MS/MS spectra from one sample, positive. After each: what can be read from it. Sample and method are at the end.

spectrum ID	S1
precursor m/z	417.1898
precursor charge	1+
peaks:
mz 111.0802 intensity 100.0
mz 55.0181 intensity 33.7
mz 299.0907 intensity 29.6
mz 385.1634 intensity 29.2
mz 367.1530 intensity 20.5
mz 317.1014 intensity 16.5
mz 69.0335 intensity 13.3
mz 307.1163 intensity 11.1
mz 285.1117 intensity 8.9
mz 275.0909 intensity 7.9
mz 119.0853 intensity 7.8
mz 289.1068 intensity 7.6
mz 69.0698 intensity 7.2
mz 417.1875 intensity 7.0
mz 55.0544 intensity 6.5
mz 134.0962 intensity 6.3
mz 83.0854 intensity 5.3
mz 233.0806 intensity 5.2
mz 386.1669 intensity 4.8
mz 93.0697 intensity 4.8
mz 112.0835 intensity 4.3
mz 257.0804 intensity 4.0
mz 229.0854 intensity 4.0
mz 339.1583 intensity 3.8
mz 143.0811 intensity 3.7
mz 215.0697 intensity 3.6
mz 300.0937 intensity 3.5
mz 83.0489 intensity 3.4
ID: Likely formula C23H28O7 ([M+H]+, ion C23H29O7+). Retention 6.5 min.

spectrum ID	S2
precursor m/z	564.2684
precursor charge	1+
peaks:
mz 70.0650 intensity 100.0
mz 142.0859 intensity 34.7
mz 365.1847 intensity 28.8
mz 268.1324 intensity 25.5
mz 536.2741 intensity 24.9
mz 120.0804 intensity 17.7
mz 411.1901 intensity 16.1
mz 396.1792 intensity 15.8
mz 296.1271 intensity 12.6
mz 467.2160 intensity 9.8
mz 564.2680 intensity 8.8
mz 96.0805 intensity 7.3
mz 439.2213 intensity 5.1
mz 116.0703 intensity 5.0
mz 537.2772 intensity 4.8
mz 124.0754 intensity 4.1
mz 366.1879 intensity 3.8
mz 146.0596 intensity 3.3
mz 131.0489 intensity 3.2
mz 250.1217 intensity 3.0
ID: Likely formula C31H37N3O7 ([M+H]+, ion C31H38N3O7+). Likely class: Peptidomimetics. Retention 6.2 min.
Candidates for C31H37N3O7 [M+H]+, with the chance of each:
- 18% CC1NC(=O)C(C(C)C)OC(=O)C(Cc2ccccc2)NC(=O)C(Cc2ccccc2)OC(=O)C2CCCN2C1=O (in silico)
- 82% other

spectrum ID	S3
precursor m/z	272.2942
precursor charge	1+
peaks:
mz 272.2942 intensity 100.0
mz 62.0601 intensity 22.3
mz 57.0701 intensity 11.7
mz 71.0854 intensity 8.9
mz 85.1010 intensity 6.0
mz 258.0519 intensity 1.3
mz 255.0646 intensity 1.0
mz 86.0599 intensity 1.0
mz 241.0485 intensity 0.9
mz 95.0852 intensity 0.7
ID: Likely formula C17H37NO ([M+H]+, ion C17H38NO+). Retention 6.2 min.
Candidates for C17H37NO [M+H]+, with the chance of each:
- 12% CCCCCCCCCCCCCC(C)NCCO (in silico)
- 10% 2-pentadecoxyethanamine, CCCCCCCCCCCCCCCOCCN
- 78% other

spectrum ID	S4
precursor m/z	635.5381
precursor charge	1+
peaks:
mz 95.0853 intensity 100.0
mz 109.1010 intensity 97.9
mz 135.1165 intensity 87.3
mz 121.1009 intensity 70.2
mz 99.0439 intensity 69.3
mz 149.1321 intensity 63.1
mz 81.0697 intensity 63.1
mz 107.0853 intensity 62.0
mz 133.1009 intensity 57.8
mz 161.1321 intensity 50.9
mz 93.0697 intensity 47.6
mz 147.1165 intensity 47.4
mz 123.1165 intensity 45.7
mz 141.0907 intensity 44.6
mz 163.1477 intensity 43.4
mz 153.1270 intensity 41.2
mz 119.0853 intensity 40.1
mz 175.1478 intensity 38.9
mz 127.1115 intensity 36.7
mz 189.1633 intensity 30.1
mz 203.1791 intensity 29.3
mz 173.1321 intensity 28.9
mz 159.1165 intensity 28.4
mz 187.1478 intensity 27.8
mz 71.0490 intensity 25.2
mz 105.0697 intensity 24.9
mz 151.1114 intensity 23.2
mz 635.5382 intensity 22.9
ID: Level 4: C43H70O3 | [M+H]+. Retention 6.4 min.

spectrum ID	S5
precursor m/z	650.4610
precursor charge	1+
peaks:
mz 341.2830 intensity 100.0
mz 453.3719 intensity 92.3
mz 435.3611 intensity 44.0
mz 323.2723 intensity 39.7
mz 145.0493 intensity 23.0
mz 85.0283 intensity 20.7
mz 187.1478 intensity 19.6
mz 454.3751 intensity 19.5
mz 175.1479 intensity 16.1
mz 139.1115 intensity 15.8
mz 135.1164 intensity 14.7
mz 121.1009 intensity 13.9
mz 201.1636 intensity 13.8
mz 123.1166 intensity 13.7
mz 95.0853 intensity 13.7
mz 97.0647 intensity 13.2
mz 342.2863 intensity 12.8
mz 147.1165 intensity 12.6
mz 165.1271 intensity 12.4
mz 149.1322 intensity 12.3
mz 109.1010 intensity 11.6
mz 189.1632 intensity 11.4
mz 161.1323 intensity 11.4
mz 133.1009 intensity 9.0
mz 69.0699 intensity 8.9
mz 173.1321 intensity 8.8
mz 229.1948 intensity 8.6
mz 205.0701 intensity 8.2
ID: Likely formula C37H60O8 ([M+NH4]+, ion C37H64NO8+). Retention 6.4 min.

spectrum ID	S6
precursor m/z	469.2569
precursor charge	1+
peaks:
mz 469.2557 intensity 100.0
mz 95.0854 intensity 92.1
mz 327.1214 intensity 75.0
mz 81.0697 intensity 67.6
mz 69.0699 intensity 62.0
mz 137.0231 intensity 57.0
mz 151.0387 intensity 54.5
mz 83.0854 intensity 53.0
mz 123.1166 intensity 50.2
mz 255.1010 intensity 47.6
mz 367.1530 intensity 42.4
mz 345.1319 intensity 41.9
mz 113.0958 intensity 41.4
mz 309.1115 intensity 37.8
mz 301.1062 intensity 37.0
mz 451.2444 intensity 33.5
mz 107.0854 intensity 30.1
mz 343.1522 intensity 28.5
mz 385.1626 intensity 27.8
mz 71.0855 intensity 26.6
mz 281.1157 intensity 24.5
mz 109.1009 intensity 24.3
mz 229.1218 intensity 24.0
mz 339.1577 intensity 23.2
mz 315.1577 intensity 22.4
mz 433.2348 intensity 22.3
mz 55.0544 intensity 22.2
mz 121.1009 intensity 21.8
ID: Formula only (level 4): ion C28H37O6+; adduct uncertain. Retention 6.5 min.

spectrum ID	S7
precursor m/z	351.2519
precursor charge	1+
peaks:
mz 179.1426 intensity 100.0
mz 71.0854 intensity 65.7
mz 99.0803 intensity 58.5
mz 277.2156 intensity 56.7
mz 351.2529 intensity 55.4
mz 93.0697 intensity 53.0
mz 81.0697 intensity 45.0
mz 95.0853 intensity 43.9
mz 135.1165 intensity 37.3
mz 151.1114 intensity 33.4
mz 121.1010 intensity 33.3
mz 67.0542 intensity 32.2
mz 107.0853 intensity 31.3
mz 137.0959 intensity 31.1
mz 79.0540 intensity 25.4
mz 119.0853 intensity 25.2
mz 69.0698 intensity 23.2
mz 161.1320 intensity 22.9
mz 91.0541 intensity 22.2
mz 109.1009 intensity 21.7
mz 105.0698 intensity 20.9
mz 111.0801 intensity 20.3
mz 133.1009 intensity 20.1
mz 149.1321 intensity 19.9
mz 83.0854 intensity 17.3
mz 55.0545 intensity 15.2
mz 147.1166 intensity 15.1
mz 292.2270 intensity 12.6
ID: The ion is C21H35O4+. Retention 6.2 min.

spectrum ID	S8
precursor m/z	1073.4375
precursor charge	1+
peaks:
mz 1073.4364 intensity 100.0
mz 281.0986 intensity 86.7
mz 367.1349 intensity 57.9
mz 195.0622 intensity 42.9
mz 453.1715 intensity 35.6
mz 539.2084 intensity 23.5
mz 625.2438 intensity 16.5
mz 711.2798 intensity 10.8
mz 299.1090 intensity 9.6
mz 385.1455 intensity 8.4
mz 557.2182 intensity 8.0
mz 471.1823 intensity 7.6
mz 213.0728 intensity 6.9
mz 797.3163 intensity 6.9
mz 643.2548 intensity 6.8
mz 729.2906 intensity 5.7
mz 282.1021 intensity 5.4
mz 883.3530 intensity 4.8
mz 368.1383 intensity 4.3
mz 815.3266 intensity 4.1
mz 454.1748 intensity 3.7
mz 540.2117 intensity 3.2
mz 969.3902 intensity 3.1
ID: Likely formula C48H74O25 ([M+Na]+, ion C48H74NaO25+). Likely class: Carboxylic acids and derivatives. Retention 6.5 min.
Candidates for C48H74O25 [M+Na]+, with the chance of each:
- 22% CC(O)CC(=O)OC(C)CC(=O)OC(C)CC(=O)OC(C)CC(=O)OC(C)CC(=O)OC(C)CC(=O)OC(C)CC(=O)OC(C)CC(=O)OC(C)CC(=O)OC(C)CC(=O)OC(C)CC(=O)OC(C)CC(=O)O (in silico)
- 78% other

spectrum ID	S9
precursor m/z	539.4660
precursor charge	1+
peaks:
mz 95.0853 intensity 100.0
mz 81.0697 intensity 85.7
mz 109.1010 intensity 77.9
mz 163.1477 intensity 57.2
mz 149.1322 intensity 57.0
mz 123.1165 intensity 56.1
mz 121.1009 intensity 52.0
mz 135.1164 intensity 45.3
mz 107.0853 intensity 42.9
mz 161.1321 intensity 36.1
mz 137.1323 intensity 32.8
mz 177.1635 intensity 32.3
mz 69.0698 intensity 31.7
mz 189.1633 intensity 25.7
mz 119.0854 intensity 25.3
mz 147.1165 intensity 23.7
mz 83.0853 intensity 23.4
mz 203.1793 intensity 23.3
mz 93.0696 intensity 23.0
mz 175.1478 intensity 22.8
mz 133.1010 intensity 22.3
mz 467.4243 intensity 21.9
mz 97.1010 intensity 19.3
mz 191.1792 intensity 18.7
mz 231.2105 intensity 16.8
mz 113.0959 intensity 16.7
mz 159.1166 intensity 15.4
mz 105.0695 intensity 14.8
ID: Ion formula probably C33H63O5+. This ion alone may not settle the call. Retention 6.3 min.

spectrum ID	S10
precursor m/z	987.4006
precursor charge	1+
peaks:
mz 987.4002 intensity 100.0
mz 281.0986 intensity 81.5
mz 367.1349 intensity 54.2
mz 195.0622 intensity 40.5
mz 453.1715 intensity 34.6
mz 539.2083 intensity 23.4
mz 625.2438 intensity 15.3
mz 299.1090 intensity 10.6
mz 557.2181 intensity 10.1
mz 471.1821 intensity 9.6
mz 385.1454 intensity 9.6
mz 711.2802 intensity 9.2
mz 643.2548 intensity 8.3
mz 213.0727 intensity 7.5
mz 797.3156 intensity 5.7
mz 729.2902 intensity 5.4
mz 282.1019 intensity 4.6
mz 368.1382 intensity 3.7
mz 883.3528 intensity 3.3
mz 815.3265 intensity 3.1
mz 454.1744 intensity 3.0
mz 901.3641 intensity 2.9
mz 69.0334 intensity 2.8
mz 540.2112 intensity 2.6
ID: Likely formula C44H68O23 ([M+Na]+, ion C44H68NaO23+). Likely class: Carboxylic acids and derivatives. Retention 6.3 min.
Candidates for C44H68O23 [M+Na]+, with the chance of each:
- 22% CC(O)CC(=O)OC(C)CC(=O)OC(C)CC(=O)OC(C)CC(=O)OC(C)CC(=O)OC(C)CC(=O)OC(C)CC(=O)OC(C)CC(=O)OC(C)CC(=O)OC(C)CC(=O)OC(C)CC(=O)O (in silico)
- 78% other

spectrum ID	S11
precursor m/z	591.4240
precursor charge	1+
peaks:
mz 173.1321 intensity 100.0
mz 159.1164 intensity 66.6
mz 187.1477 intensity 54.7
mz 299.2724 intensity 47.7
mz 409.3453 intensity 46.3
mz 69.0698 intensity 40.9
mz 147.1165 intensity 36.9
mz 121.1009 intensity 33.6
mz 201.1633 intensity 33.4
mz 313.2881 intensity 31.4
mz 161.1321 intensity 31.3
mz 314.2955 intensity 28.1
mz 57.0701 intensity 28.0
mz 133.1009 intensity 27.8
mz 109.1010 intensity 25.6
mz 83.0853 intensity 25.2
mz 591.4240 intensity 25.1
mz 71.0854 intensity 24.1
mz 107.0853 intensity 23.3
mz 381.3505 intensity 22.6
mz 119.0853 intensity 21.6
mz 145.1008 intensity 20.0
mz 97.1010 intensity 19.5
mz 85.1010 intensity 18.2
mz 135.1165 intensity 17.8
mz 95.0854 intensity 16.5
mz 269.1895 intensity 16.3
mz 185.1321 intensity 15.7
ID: The ion is C35H59O7+. Likely class: Steroids and steroid derivatives. Retention 6.3 min.

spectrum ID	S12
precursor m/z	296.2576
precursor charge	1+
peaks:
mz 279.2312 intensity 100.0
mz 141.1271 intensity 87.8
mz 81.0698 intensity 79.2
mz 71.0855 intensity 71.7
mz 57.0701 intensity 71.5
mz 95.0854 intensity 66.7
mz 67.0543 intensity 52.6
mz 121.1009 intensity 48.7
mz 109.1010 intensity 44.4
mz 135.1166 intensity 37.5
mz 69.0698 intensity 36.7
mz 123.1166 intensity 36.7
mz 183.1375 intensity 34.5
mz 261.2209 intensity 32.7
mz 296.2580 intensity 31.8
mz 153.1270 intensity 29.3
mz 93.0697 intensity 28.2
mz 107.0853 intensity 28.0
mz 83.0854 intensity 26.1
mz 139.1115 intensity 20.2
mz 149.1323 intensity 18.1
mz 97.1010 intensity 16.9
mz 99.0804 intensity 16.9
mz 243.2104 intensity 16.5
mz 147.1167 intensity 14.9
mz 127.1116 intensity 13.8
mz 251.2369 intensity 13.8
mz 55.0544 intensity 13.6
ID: The ion is C18H34NO2+. Retention 6.5 min.

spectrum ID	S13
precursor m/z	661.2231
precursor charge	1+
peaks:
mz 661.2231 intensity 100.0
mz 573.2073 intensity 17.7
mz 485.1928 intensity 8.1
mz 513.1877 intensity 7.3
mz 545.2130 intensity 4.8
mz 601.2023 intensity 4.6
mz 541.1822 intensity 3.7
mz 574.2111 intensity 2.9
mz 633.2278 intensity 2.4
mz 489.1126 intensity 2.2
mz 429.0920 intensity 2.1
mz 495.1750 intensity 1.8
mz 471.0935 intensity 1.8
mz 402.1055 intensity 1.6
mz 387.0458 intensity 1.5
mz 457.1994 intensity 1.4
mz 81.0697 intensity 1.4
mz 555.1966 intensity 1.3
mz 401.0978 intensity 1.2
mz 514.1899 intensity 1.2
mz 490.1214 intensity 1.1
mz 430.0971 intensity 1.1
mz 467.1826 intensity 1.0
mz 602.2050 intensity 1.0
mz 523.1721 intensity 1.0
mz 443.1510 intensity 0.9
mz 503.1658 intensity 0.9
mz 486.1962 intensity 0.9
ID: [M+Na]+ of C34H38O12; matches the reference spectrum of CC(=O)OC1(C)C(=O)C2=COC3(C=C2C(=C2C(=O)C(C)(OC(C)=O)C(=O)C4=COC5(CCCC(C)O5)CC42)C1=O)CCCC(C)O3. Retention 6.4 min.

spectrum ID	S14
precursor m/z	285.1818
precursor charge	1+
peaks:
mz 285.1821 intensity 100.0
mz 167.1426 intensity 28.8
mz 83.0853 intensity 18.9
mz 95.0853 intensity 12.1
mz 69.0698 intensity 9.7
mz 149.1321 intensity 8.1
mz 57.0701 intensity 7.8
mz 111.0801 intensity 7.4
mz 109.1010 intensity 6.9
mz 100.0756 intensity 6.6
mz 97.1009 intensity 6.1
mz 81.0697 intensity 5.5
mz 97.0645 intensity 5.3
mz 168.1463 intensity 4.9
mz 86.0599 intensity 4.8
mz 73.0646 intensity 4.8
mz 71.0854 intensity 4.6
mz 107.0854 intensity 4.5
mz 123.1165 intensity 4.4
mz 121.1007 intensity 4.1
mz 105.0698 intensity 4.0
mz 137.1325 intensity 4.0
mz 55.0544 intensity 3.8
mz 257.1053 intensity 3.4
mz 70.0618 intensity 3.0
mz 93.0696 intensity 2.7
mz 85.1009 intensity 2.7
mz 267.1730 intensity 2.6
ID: The ion is C17H26NaO2+. This ion alone may not settle the call. Retention 6.2 min.

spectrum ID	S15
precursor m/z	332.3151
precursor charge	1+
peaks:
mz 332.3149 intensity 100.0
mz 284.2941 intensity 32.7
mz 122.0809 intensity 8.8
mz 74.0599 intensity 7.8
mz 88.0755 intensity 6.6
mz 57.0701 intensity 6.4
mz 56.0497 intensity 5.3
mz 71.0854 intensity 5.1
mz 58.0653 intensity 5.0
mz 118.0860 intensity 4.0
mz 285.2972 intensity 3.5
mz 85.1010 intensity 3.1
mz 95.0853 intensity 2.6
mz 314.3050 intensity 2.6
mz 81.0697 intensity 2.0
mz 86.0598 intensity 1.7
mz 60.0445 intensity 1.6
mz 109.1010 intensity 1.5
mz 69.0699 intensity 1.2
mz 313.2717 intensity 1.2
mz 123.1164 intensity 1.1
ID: Ion formula probably C19H42NO3+. Retention 6.3 min.

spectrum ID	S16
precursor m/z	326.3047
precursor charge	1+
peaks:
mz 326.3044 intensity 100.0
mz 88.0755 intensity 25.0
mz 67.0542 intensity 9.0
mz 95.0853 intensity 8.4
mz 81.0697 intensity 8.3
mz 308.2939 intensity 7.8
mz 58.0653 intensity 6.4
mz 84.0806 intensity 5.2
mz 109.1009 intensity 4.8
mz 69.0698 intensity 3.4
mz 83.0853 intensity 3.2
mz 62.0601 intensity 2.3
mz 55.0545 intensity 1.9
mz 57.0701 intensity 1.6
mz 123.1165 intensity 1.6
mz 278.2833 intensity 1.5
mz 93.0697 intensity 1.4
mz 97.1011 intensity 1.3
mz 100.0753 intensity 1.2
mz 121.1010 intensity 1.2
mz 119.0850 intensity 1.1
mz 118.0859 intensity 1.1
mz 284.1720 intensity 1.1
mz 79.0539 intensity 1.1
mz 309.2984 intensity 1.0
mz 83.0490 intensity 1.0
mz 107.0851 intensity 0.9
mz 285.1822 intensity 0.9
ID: Likely formula C20H39NO2 ([M+H]+, ion C20H40NO2+). Retention 6.2 min.

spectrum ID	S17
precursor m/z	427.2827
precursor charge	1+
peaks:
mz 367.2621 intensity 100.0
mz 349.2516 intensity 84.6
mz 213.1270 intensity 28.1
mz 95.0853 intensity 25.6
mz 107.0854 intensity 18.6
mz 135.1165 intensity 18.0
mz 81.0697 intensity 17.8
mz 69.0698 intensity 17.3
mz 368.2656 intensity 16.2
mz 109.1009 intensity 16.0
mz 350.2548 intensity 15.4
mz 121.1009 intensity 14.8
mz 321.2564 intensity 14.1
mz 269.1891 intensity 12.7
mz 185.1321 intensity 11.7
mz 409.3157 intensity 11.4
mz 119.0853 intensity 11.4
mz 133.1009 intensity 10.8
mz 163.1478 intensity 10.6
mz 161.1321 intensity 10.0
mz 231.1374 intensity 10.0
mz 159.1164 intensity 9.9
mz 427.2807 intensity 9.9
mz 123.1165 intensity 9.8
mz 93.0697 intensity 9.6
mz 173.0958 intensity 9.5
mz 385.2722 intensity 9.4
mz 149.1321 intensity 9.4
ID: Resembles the [M+H]+ spectrum of 1-Naphthalenepentanoic acid, decahydro-5-(methoxycarbonyl)-beta,5,8a-trimethyl-2-methylene- (C=C1CCC2C(C)(C(=O)OC)CCCC2(C)C1CCC(C)CC(=O)O, m/z 351.2530); the precursor differs by +C6H4. 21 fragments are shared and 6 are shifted. So [M+H]+ of C27H38O4. The scaffold is a hypothesis. Retention 6.2 min.

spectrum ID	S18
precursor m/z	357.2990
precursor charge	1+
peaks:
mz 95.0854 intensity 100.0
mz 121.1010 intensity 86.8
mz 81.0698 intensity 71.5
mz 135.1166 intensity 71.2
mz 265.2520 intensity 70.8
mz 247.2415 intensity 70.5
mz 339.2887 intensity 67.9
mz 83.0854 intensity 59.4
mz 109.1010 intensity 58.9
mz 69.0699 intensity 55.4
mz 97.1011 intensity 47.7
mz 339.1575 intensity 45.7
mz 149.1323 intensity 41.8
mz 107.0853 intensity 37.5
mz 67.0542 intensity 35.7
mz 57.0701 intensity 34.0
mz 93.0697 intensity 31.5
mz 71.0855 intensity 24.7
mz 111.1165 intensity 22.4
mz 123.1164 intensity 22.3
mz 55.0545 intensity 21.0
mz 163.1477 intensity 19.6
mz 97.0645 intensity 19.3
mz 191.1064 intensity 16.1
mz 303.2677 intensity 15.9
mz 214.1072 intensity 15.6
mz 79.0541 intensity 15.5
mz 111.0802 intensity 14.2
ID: The ion is C21H41O4+. Likely class: Glycerolipids. Retention 6.4 min.

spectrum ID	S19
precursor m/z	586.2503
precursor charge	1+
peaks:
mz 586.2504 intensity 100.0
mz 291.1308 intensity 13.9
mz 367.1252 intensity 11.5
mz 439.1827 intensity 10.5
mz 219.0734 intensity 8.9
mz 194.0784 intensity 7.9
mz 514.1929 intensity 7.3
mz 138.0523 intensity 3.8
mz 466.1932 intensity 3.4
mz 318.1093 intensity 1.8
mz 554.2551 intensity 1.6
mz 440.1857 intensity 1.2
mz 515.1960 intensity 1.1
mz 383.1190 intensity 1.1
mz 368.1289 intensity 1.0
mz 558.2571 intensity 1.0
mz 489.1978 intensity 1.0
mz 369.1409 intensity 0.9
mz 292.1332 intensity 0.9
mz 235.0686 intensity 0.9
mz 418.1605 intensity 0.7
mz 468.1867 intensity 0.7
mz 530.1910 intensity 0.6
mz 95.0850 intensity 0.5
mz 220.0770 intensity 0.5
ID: Likely formula C31H37N3O7 ([M+Na]+, ion C31H37N3NaO7+). Likely class: Peptidomimetics. Retention 6.2 min.
Candidates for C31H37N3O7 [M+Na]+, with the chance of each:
- 14% CC1NC(=O)C(C(C)C)OC(=O)C(Cc2ccccc2)NC(=O)C(Cc2ccccc2)OC(=O)C2CCCN2C1=O (in silico)
- 86% other

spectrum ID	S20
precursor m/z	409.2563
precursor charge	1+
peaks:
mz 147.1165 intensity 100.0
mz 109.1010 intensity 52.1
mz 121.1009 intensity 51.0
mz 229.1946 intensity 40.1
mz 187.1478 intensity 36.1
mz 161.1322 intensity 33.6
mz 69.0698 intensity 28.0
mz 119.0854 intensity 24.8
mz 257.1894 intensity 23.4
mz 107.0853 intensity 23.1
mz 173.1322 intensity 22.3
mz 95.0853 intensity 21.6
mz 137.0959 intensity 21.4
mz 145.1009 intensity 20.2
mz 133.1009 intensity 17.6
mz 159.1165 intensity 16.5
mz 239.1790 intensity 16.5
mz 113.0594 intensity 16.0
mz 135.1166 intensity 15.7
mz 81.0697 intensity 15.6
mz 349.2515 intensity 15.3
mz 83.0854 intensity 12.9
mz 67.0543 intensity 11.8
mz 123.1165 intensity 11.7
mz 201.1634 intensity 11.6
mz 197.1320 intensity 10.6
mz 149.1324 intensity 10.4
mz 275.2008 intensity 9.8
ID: Likely formula C23H36O6 ([M+H]+, ion C23H37O6+). Retention 6.3 min.

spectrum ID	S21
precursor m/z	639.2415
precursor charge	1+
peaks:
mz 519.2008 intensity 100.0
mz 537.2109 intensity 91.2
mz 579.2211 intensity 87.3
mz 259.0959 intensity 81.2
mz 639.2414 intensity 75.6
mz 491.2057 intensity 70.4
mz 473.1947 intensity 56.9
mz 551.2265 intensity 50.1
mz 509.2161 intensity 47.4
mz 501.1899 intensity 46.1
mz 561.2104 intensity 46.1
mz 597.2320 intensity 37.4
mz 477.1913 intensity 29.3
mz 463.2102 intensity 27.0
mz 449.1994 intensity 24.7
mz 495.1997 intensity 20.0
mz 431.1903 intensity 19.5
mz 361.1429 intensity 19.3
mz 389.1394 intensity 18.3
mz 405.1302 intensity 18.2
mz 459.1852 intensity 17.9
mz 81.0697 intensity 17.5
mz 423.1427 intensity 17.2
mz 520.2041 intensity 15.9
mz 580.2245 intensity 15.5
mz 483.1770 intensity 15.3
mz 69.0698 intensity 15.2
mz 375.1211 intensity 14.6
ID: [M+H]+ of C34H38O12; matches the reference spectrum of C1(C)(OC(C)=O)C(=O)C2=COC3(C=C2C(=C2C(=O)C(C)(OC(C)=O)C(=O)C4=COC5(CCCC(C)O5)CC42)C1=O)CCCC(C)O3. Regioisomers cannot be ruled out by MS2. Retention 6.5 min.

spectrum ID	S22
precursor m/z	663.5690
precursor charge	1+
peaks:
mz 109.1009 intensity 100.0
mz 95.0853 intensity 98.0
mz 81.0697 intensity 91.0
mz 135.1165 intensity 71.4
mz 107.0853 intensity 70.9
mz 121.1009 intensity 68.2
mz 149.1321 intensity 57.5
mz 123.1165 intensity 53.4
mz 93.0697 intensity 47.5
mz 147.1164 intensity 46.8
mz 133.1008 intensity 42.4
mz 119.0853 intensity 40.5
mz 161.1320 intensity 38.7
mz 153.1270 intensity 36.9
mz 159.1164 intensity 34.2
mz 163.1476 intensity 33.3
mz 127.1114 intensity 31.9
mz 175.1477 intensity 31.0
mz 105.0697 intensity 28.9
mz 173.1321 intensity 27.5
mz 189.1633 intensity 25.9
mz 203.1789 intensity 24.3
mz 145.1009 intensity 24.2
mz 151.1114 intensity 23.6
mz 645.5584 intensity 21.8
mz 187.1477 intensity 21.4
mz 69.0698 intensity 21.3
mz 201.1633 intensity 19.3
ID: Ion formula probably C45H75O3+. Retention 6.3 min.

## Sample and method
Organism: Alternaria
Mass spectrometer: Q Exactive
Method: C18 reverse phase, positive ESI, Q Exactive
Time: 3 weeks
Extract: ethyl acetate
Material: fungal culture extract
Data set: Chemical and Genetic Fungal Diversity
Tags: LCMS, ALTERNARIA
